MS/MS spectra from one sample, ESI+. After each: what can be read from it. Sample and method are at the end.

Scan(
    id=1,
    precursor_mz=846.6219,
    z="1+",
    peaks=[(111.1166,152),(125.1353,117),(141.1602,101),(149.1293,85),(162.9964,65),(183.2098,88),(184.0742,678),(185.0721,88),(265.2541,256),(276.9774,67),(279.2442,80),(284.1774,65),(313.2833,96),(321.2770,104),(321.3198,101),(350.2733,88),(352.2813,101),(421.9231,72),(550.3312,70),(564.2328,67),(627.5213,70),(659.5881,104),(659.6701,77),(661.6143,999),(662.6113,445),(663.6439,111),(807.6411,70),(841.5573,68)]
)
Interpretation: Fragments are those of a phosphatidylserine. Mass fits PS 40:1, C46H88NO10P, as [M+H]+. Sum composition; the individual chains are not resolved. Retention time: 719 s.
Assigned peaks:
  111.1166 C8H15+
  183.2098 C13H27+
  265.2541 C18H33O+
  321.2770 C21H37O2+
  352.2813 C21H38NO3+
  627.5213 C37H71O7+
  659.6701 C45H87O2+
  661.6143 C43H81O4+

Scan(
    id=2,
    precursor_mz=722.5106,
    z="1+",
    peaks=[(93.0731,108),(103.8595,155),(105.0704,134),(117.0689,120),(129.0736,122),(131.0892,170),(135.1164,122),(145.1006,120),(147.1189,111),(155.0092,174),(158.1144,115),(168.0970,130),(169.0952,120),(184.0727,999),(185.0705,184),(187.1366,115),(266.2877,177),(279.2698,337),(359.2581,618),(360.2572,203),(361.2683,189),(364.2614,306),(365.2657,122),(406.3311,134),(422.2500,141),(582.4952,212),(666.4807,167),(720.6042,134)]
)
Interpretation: Composition C41H73NO7P+; not identified further. Estimated probability 0.98. Retention time: 727 s.
Assigned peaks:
  105.0704 C8H9+
  117.0689 C9H9+
  135.1164 C10H15+
  145.1006 C11H13+
  155.0092 C3H8O5P+
  279.2698 C19H35O+
  359.2581 C23H35O3+
  406.3311 C25H44NO3+
  582.4952 C35H69NO3P+
  666.4807 C38H69NO6P+ loss of C3H4O

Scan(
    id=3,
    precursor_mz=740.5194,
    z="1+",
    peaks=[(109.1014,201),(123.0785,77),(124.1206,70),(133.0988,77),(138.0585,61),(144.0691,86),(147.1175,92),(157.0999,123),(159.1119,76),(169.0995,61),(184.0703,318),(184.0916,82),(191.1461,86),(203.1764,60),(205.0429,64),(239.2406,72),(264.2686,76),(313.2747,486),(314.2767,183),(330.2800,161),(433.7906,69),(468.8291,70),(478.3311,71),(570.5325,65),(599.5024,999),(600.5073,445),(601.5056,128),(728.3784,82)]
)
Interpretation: Composition C41H75NO8P+; not identified further. Estimated probability 1.00. Retention time: 738 s.
Assigned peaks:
  109.1014 C8H13+
  147.1175 C11H15+
  157.0999 C12H13+
  264.2686 C18H34N+
  313.2747 C19H37O3+
  330.2800 C22H36NO+
  478.3311 C24H49NO6P+
  599.5024 C39H67O4+

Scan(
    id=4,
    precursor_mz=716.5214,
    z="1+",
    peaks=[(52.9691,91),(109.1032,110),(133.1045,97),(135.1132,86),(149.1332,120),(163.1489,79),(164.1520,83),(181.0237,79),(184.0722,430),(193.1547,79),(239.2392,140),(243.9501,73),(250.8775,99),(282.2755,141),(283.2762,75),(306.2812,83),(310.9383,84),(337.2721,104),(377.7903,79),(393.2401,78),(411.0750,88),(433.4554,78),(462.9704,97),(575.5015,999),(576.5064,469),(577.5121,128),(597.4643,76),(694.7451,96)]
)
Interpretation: Composition C39H75NO8P+; not identified further. Estimated probability 1.00. Retention time: 740 s.
Assigned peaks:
  149.1332 C11H17+
  163.1489 C12H19+
  337.2721 C21H37O3+
  575.5015 C37H67O4+
  597.4643 C35H66O5P+

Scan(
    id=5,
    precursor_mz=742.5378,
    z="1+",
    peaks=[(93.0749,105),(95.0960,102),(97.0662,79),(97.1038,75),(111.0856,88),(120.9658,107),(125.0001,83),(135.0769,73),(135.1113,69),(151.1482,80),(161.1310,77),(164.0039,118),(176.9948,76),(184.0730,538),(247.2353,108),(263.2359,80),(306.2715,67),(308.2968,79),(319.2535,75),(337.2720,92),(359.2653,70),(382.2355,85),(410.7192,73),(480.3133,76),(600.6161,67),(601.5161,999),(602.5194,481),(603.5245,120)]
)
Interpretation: Composition C41H77NO8P+; not identified further. Estimated probability 0.99. Retention time: 749 s.
Assigned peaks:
  125.0001 C2H6O4P+
  151.1482 C11H19+
  161.1310 C12H17+
  176.9948 C5H6O5P+
  263.2359 C18H31O+
  337.2720 C21H37O3+
  601.5161 C39H69O4+

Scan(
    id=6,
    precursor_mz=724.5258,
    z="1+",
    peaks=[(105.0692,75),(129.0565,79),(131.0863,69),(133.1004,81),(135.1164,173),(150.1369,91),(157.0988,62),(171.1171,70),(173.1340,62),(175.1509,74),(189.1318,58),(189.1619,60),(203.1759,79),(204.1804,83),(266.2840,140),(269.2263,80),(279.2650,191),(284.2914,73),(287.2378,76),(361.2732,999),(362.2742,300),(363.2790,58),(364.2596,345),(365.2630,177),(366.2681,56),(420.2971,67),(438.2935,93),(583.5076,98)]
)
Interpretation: Composition C41H75NO7P+; not identified further. Estimated probability 1.00. Retention time: 751 s.
Assigned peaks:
  105.0692 C8H9+
  131.0863 C10H11+
  133.1004 C10H13+
  135.1164 C10H15+
  171.1171 C13H15+
  189.1619 C14H21+
  266.2840 C18H36N+
  269.2263 C20H29+
  287.2378 C20H31O+
  361.2732 C23H37O3+
  438.2935 C21H45NO6P+
  583.5076 C39H67O3+

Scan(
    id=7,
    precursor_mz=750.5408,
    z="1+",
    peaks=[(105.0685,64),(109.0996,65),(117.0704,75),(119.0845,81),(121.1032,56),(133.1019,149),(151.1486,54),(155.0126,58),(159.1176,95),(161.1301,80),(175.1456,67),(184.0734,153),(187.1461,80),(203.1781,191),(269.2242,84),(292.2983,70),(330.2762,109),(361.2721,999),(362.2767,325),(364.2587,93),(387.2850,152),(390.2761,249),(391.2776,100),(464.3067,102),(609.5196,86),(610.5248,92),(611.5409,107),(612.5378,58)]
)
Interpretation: Composition C43H77NO7P+; not identified further. Likely class: Glycerophospholipids. Estimated probability 1.00. Retention time: 758 s.
Assigned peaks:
  105.0685 C8H9+
  109.0996 C8H13+
  117.0704 C9H9+
  119.0845 C9H11+
  133.1019 C10H13+
  151.1486 C11H19+
  159.1176 C12H15+
  187.1461 C14H19+
  203.1781 C15H23+
  269.2242 C20H29+
  292.2983 C20H38N+
  330.2762 C22H36NO+
  361.2721 C23H37O3+
  364.2587 C18H39NO4P+
  387.2850 C25H39O3+
  611.5409 C41H71O3+

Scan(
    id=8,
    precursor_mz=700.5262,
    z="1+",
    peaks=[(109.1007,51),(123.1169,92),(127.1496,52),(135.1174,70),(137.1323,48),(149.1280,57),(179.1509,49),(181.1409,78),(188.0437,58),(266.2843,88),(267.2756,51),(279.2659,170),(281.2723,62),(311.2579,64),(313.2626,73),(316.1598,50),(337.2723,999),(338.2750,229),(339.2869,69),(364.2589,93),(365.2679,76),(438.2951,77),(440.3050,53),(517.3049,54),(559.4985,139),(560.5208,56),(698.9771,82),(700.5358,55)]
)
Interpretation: Composition C39H75NO7P+; not identified further. Estimated probability 0.98. Retention time: 759 s.
Assigned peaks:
  109.1007 C8H13+
  123.1169 C9H15+
  135.1174 C10H15+
  137.1323 C10H17+
  266.2843 C18H36N+
  279.2659 C19H35O+
  311.2579 C19H35O3+
  337.2723 C21H37O3+
  339.2869 C21H39O3+
  364.2589 C18H39NO4P+
  365.2679 C22H37O4+
  438.2951 C21H45NO6P+

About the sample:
Organism or sample type: Homo sapiens
Mass spectrometer: maXis
Preparation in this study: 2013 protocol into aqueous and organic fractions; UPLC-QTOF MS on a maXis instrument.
Method: organic extract, maXis
Material: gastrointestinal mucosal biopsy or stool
Study: Human dataset
Keywords: Human, Gastrointestinal tract
Repository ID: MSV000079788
